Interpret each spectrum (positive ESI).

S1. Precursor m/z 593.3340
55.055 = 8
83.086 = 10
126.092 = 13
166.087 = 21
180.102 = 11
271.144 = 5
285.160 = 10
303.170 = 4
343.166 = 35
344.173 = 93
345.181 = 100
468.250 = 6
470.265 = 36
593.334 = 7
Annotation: C33H45N4O6+; most likely C33H44N4O6 as [M+H]+. No structure assigned. Likely class: Tetrapyrroles and derivatives. (p = 0.94). It comes off at 3.4 min.
Peak assignments: 593.334 = C33H45N4O6+ (precursor) | 470.265 = C26H36N3O5+ | 468.250 = C26H34N3O5+ | 345.181 = C19H25N2O4+ | 344.173 = C19H24N2O4+• | 343.166 = C19H23N2O4+ | 303.170 = C17H23N2O3+ | 285.160 = C17H21N2O2+ | 271.144 = C16H19N2O2+ | 180.102 = C10H14NO2+ | 166.087 = C9H12NO2+ | 126.092 = C7H12NO+ | 83.086 = C6H11+ | 55.055 = C4H7+
Ranked candidates for C33H44N4O6 [M+H]+: Urobilinogen, CCC1=C(C)C(Cc2[nH]c(Cc3[nH]c(CC4NC(=O)C(C)=C4CC)c(C)c3CCC(=O)O)c(CCC(=O)O)c2C)NC1=O: 0.49 | CCC1=C(C)C(Cc2[nH]c(Cc3[nH]c(CC4NC(=O)C(CC)=C4C)c(C)c3CCC(=O)O)c(CCC(=O)O)c2C)NC1=O: 0.03 | CCC=C(C)C(Cc1[nH]c(C=C2N=C(CC3NC(=O)C(C)=C3CC)C(C)=C2CCC(=O)O)c(CCC(=O)O)c1C)NC=O: 0.03 | none of these: 0.45

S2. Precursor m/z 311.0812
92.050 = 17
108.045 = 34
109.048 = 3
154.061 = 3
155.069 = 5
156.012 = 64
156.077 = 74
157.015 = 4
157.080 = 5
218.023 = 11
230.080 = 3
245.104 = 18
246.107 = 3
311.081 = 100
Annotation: Neutral formula C12H14N4O4S ([M+H]+); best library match Sulfadimethoxine, SMILES COc1cc(NS(=O)(=O)c2ccc(N)cc2)nc(OC)n1. The spectrum does not separate it from Sulfadoxine (COc1ncnc(NS(=O)(=O)c2ccc(N)cc2)c1OC). Class: Benzene and substituted derivatives. It comes off at 3.4 min.
Peak assignments: 311.081 = C12H15N4O4S+ (precursor) | 245.104 = C12H13N4O2+ (loss of H2O2S) | 218.023 = C6H8N3O4S+ (loss of C6H7N) | 156.077 = C6H10N3O2+ | 156.012 = C6H6NO2S+ | 154.061 = C6H8N3O2+ | 108.045 = C6H6NO+ | 92.050 = C6H6N+

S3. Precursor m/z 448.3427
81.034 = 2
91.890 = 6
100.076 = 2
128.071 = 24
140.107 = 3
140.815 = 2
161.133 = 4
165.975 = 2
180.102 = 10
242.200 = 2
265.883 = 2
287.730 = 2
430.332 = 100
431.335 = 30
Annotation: Composition C27H46NO4+; not identified further. Likely class: Steroids and steroid derivatives. (p = 1.00). It comes off at 3.4 min.
Peak assignments: 430.332 = C27H44NO3+ (loss of H2O) | 180.102 = C10H14NO2+ | 161.133 = C12H17+ | 128.071 = C6H10NO2+

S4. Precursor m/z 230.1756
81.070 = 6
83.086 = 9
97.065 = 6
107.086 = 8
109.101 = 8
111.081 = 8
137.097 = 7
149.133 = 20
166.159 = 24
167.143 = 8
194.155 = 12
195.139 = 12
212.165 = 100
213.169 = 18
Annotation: C12H24NO3+; most likely C12H23NO3 as [M+H]+. No structure assigned. Likely class: Fatty Acyls. (p = 0.96). It comes off at 3.5 min.
Peak assignments: 212.165 = C12H22NO2+ (loss of H2O) | 195.139 = C12H19O2+ (loss of H2O + NH3) | 194.155 = C12H20NO+ (loss of 2 H2O) | 167.143 = C11H19O+ (loss of CH5NO2) | 166.159 = C11H20N+ (loss of CH2O2 + H2O) | 149.133 = C11H17+ (loss of CH7NO3) | 137.097 = C9H13O+ (loss of C3H11NO2) | 111.081 = C7H11O+ | 109.101 = C8H13+ | 107.086 = C8H11+ | 97.065 = C6H9O+ | 83.086 = C6H11+ | 81.070 = C6H9+
Ranked candidates for C12H23NO3 [M+H]+: 12-amino-12-oxododecanoic acid, NC(=O)CCCCCCCCCCC(=O)O (in silico): 0.21 | none of these: 0.79

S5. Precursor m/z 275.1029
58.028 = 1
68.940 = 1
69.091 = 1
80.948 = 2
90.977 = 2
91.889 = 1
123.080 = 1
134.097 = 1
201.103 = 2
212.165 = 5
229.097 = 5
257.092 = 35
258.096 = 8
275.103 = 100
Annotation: C14H15N2O4+; most likely C14H14N2O4 as [M+H]+. No structure assigned. (p = 0.92). It comes off at 3.6 min.
Peak assignments: 275.103 = C14H15N2O4+ (precursor) | 257.092 = C14H13N2O3+ (loss of H2O) | 229.097 = C13H13N2O2+ (loss of CH2O2) | 201.103 = C12H13N2O+ (loss of C2H2O3)
Ranked candidates for C14H14N2O4 [M+H]+: CC(=O)c1[nH]c2c(c1CO)C(=O)C(N1CC1)=C(C)C2=O: 0.09 | Cn1c(C=CCO)c(O)c2c1C(=O)C=C(N1CC1)C2=O: 0.06 | none of these: 0.85

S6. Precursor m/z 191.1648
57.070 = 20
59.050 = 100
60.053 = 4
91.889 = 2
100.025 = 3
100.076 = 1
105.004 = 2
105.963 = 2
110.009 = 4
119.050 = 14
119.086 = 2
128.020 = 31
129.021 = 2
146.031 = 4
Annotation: C10H23O3+; most likely C10H22O3 as [M+H]+. No structure assigned. Likely class: Organooxygen compounds. (p = 0.91). It comes off at 3.6 min.
Peak assignments: 59.050 = C3H7O+ | 57.070 = C4H9+
Ranked candidates for C10H22O3 [M+H]+: 1-(1-butoxypropan-2-yloxy)propan-2-ol, CCCCOCC(C)OCC(C)O: 0.27 | 2-(2-butoxypropoxy)propan-1-ol, CCCCOC(C)COC(C)CO: 0.05 | 3-(3-butoxypropoxy)propan-1-ol, CCCCOCCCOCCCO (in silico): 0.03 | 1-(2-butoxypropoxy)propan-2-ol, CCCCOC(C)COCC(C)O: 0.03 | none of these: 0.62

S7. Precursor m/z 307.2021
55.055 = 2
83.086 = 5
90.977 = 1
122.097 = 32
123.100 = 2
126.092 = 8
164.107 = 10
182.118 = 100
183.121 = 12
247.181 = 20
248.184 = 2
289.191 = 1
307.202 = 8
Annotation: Tentative composition C17H27N2O3+. (p = 0.51). It comes off at 3.6 min.
Peak assignments: 307.202 = C17H27N2O3+ (precursor) | 247.181 = C15H23N2O+ (loss of C2H4O2) | 182.118 = C10H16NO2+ | 164.107 = C10H14NO+ | 126.092 = C7H12NO+ | 122.097 = C8H12N+ | 83.086 = C6H11+

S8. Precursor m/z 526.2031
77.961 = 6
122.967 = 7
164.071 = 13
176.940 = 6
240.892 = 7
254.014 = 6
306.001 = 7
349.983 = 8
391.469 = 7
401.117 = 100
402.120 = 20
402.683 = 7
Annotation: Not annotated. It comes off at 3.7 min.

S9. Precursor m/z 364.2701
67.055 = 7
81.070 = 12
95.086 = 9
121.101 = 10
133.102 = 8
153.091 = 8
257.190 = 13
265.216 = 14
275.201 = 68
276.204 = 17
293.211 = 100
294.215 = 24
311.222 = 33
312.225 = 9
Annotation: C18H38NO6+; most likely C18H34O6 as [M+NH4]+. No structure assigned. Likely class: Fatty Acyls. (p = 0.96). It comes off at 3.7 min.
Peak assignments: 311.222 = C18H31O4+ (loss of 2 H2O + NH3) | 293.211 = C18H29O3+ (loss of H9NO3) | 275.201 = C18H27O2+ (loss of H11NO4) | 265.216 = C17H29O2+ (loss of CH9NO4) | 153.091 = C9H13O2+ | 133.102 = C10H13+ | 121.101 = C9H13+ | 95.086 = C7H11+ | 81.070 = C6H9+ | 67.055 = C5H7+
Ranked candidates for C18H34O6 [M+NH4]+: Phloionic acid, O=C(O)CCCCCCCC(O)C(O)CCCCCCCC(=O)O: 0.46 | none of these: 0.54

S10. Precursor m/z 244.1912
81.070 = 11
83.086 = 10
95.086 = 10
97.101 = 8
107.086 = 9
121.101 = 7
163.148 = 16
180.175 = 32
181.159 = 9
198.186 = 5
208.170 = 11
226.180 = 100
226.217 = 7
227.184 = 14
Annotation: C13H26NO3+; most likely C13H25NO3 as [M+H]+. No structure assigned. Likely class: Fatty Acyls. (p = 0.98). It comes off at 3.8 min.
Peak assignments: 226.180 = C13H24NO2+ (loss of H2O) | 208.170 = C13H22NO+ (loss of 2 H2O) | 198.186 = C12H24NO+ (loss of CH2O2) | 181.159 = C12H21O+ (loss of CH5NO2) | 180.175 = C12H22N+ (loss of CH2O2 + H2O) | 163.148 = C12H19+ (loss of CH7NO3) | 121.101 = C9H13+ | 107.086 = C8H11+ | 97.101 = C7H13+ | 95.086 = C7H11+ | 83.086 = C6H11+ | 81.070 = C6H9+
Ranked candidates for C13H25NO3 [M+H]+: 13-amino-13-oxotridecanoic acid, NC(=O)CCCCCCCCCCCC(=O)O (in silico): 0.21 | none of these: 0.79

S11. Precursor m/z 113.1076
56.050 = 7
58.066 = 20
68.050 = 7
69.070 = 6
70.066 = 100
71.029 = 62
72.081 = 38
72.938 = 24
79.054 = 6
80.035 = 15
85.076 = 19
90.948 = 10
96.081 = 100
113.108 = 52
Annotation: Composition C6H13N2+; not identified further. (p = 1.00). It comes off at 3.8 min.
Peak assignments: 113.108 = C6H13N2+ (precursor) | 96.081 = C6H10N+ (loss of NH3) | 85.076 = C4H9N2+ (loss of C2H4) | 72.081 = C4H10N+ (loss of C2H3N) | 70.066 = C4H8N+ (loss of C2H5N) | 69.070 = C5H9+ (loss of CH4N2) | 68.050 = C4H6N+ (loss of C2H7N) | 58.066 = C3H8N+ (loss of C3H5N) | 56.050 = C3H6N+ (loss of C3H7N)

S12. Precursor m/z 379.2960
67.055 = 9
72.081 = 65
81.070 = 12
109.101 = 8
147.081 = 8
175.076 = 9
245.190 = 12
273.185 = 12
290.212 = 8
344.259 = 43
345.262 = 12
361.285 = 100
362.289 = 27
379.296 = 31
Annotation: C22H39N2O3+; most likely C22H38N2O3 as [M+H]+. No structure assigned. (p = 0.88). It comes off at 3.9 min.
Peak assignments: 379.296 = C22H39N2O3+ (precursor) | 361.285 = C22H37N2O2+ (loss of H2O) | 344.259 = C22H34NO2+ (loss of H2O + NH3) | 290.212 = C18H28NO2+ (loss of C4H11NO) | 245.190 = C17H25O+ | 175.076 = C11H11O2+ | 147.081 = C10H11O+ | 109.101 = C8H13+ | 81.070 = C6H9+ | 72.081 = C4H10N+ | 67.055 = C5H7+

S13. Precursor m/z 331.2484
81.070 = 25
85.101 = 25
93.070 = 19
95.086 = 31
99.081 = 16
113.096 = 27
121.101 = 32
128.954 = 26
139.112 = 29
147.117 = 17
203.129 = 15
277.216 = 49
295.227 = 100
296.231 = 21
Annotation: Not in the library, but it fragments like FA 18:1;O2 offset by +15.9949 = +O. 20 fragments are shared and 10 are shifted. Formula C18H34O5, [M+H]+. The scaffold is a hypothesis. It comes off at 4.1 min.
Peak assignments: 295.227 = C18H31O3+ (loss of 2 H2O) | 277.216 = C18H29O2+ (loss of 3 H2O) | 203.129 = C10H19O4+ | 147.117 = C11H15+ | 139.112 = C9H15O+ | 121.101 = C9H13+ | 113.096 = C7H13O+ | 99.081 = C6H11O+ | 95.086 = C7H11+ | 93.070 = C7H9+ | 85.101 = C6H13+ | 81.070 = C6H9+

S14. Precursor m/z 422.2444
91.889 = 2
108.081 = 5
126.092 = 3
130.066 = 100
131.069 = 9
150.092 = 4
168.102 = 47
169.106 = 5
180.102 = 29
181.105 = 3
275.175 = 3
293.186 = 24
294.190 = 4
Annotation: C25H32N3O3+; most likely C25H31N3O3 as [M+H]+. No structure assigned. (p = 0.90). It comes off at 4.2 min.
Peak assignments: 293.186 = C16H25N2O3+ | 180.102 = C10H14NO2+ | 168.102 = C9H14NO2+ | 150.092 = C9H12NO+ | 130.066 = C9H8N+ | 108.081 = C7H10N+

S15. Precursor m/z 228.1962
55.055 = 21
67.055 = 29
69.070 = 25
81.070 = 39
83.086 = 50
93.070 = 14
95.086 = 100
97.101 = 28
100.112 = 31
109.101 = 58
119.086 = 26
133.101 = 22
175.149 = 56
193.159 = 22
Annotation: Composition C13H26NO2+; not identified further. Likely class: Fatty Acyls. (p = 1.00). It comes off at 4.2 min.
Peak assignments: 193.159 = C13H21O+ (loss of H2O + NH3) | 175.149 = C13H19+ (loss of 2 H2O + NH3) | 133.101 = C10H13+ (loss of C3H13NO2) | 119.086 = C9H11+ | 109.101 = C8H13+ | 100.112 = C6H14N+ | 97.101 = C7H13+ | 95.086 = C7H11+ | 93.070 = C7H9+ | 83.086 = C6H11+ | 81.070 = C6H9+ | 69.070 = C5H9+ | 67.055 = C5H7+ | 55.055 = C4H7+

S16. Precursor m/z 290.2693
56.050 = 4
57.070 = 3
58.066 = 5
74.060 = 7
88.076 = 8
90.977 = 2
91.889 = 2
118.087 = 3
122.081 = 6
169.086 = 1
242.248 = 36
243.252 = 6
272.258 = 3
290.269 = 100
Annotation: C16H36NO3+; most likely C16H35NO3 as [M+H]+. No structure assigned. Likely class: Organonitrogen compounds. (p = 0.90). It comes off at 4.2 min.
Peak assignments: 290.269 = C16H36NO3+ (precursor) | 272.258 = C16H34NO2+ (loss of H2O) | 242.248 = C15H32NO+ (loss of CH4O2) | 122.081 = C4H12NO3+ | 118.087 = C5H12NO2+ | 88.076 = C4H10NO+ | 74.060 = C3H8NO+ | 58.066 = C3H8N+ | 57.070 = C4H9+ | 56.050 = C3H6N+
Ranked candidates for C16H35NO3 [M+H]+: N,N-bis(2-hydroxyethyl)dodecan-1-amine oxide, CCCCCCCCCCCC[N+]([O-])(CCO)CCO: 0.49 | none of these: 0.51

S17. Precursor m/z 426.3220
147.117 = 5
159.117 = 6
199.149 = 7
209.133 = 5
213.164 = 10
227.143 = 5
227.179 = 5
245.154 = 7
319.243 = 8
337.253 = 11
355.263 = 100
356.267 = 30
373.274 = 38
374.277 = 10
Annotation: cholic acid, C24H40O5, [M+NH4]+, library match (level 2). SMILES C1(O)CC2C(C(O)CC3CC(O)CCC32C)C2CCC(C(C)CCC(=O)O)C12C. (Lipids and lipid-like molecules / Steroids and steroid derivatives). It comes off at 4.3 min.
Peak assignments: 373.274 = C24H37O3+ (loss of 2 H2O + NH3) | 355.263 = C24H35O2+ (loss of H9NO3) | 337.253 = C24H33O+ (loss of H11NO4) | 227.179 = C17H23+ | 227.143 = C16H19O+ | 213.164 = C16H21+ | 209.133 = C16H17+ | 199.149 = C15H19+ | 159.117 = C12H15+ | 147.117 = C11H15+

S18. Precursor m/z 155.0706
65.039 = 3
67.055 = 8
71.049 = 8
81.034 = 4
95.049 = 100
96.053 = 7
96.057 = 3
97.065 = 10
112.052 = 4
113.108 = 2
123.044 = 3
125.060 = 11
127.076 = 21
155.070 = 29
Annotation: Composition C8H11O3+; not identified further. (p = 1.00). It comes off at 4.4 min.
Peak assignments: 155.070 = C8H11O3+ (precursor) | 127.076 = C7H11O2+ (loss of CO) | 125.060 = C7H9O2+ (loss of CH2O) | 97.065 = C6H9O+ (loss of C2H2O2) | 95.049 = C6H7O+ (loss of C2H4O2) | 71.049 = C4H7O+ (loss of C4H4O2) | 67.055 = C5H7+ (loss of C3H4O3)

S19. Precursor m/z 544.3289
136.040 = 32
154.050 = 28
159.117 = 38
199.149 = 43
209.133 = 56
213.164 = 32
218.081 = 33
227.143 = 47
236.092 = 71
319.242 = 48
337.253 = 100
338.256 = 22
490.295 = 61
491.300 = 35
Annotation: C31H46NO7+; most likely C31H45NO7 as [M+H]+. No structure assigned. Likely class: Steroids and steroid derivatives. (p = 0.91). It comes off at 4.5 min.
Peak assignments: 491.300 = C28H43O7+ (loss of C3H3N) | 490.295 = C31H40NO4+ (loss of 3 H2O) | 337.253 = C24H33O+ | 319.242 = C24H31+ | 236.092 = C12H14NO4+ | 227.143 = C16H19O+ | 218.081 = C12H12NO3+ | 213.164 = C16H21+ | 209.133 = C16H17+ | 199.149 = C15H19+ | 159.117 = C12H15+ | 154.050 = C7H8NO3+ | 136.040 = C7H6NO2+
Ranked candidates for C31H45NO7 [M+H]+: CC(CCC(=O)Nc1ccc(O)c(C(=O)O)c1)C1CCC2C3C(O)CC4CC(O)CCC4(C)C3CC(O)C12C (in silico): 0.17 | none of these: 0.83

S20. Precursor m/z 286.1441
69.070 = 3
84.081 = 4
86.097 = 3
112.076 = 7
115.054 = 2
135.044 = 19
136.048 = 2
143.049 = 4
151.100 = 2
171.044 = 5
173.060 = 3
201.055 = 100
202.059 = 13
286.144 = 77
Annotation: [M+H]+, C17H19NO3, O=C(C=CC=Cc1ccc2c(c1)OCO2)N1CCCCC1, Piperine [level 2]. Compound class: Alkaloids and derivatives. It comes off at 4.6 min.
Peak assignments: 286.144 = C17H20NO3+ (precursor) | 201.055 = C12H9O3+ (loss of C5H11N) | 173.060 = C11H9O2+ | 171.044 = C11H7O2+ | 143.049 = C10H7O+ | 135.044 = C8H7O2+ | 115.054 = C9H7+ | 112.076 = C6H10NO+ | 86.097 = C5H12N+ | 84.081 = C5H10N+ tetrahydropyridinium (piperidine type) | 69.070 = C5H9+

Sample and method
Sample origin: Homo sapiens
Mass spectrometer: Q Exactive
Study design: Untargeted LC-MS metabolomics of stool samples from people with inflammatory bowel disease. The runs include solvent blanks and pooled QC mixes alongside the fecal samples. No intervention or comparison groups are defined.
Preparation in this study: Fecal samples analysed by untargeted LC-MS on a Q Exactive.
Material: feces
Clinical group: inflammatory bowel disease
Title: IBD Stool Samples Metabolomics
Tags: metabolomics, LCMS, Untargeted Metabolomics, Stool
